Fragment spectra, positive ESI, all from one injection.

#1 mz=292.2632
++++, 60-100% | 292.2630 [precursor], 72.0811 [C4H10N+]
++, 5-25% | 221.1897 [C15H25O+ (loss of C4H9N)], 203.1796 [C15H23+ (loss of C4H11NO)], 177.1639 [C13H21+], 147.1168 [C11H15+], 133.1014 [C10H13+], 119.0855 [C9H11+], 109.1013 [C8H13+], 107.0852 [C8H11+], 95.0854 [C7H11+]
+, 0-5% | 161.1327, 123.1168, 121.1012
ID: The ion is C19H34NO+. Retention 157 s.

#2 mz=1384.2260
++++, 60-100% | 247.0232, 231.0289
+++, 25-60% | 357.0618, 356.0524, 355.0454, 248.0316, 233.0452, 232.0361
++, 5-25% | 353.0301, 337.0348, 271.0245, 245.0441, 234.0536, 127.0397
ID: Unknown. Retention 155 s.

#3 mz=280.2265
++++, 60-100% | 280.2262 [precursor]
+++, 25-60% | 262.2161 [C17H28NO+ (loss of H2O)], 203.1795 [C15H23+ (loss of C2H7NO2)]
++, 5-25% | 221.1899 [C15H25O+ (loss of C2H5NO)], 221.0445, 220.2061 [C15H26N+ (loss of C2H4O2)], 147.1164 [C11H15+], 133.1012 [C10H13+], 119.0855 [C9H11+], 107.0856 [C8H11+], 95.0857 [C7H11+], 60.0448 [C2H6NO+]
+, 0-5% | 149.0234, 109.1016 [C8H13+]
ID: The ion is C17H30NO2+. Retention 154 s.

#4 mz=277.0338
++++, 60-100% | 277.0339 [precursor]
++, 5-25% | 249.0392 [C12H9O6+ (loss of CO)], 221.0445 [C11H9O5+ (loss of C2O2)]
+, 0-5% | 250.0427, 245.0076, 222.0477, 206.0211 [C10H6O5+•], 193.0496, 191.0337 [C10H7O4+ (loss of C3H2O3)], 189.0184, 178.0257, 163.0389, 153.0183 [C7H5O4+]
ID: Ion formula probably C13H9O7+. Retention 152 s.

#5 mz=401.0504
++++, 60-100% | 401.0505 [precursor], 342.0373 [C17H10O8+•]
+++, 25-60% | 383.0403 [C19H11O9+ (loss of H2O)]
++, 5-25% | 384.0436, 369.0240, 357.0613 [C18H13O8+ (loss of CO2)], 343.0392, 341.0285 [C17H9O8+ (loss of C2H4O2)], 325.0335 [C17H9O7+ (loss of C2H4O3)], 314.0414 [C16H10O7+•], 313.0332 [C16H9O7+ (loss of C3H4O3)], 297.0384 [C16H9O6+], 177.0180 [C9H5O4+]
+, 0-5% | 243.0289 [C13H7O5+]
ID: C19H13O10+; most likely C19H12O10 as [M+H]+. No structure assigned. Retention 150 s.
Possible structures for C19H12O10 [M+H]+ (probability): 21% Kynapcin-28, COC(=O)c1oc2cc(O)c(O)cc2c1-c1c(C(=O)O)oc2cc(O)c(O)cc12; 79% other

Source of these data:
Source given for the study: environmental samples
Instrument: Q Exactive
Preparation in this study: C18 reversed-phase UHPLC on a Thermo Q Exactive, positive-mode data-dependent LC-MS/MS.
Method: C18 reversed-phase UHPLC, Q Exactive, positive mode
Data set: EMP 500 Metabolomics
Repository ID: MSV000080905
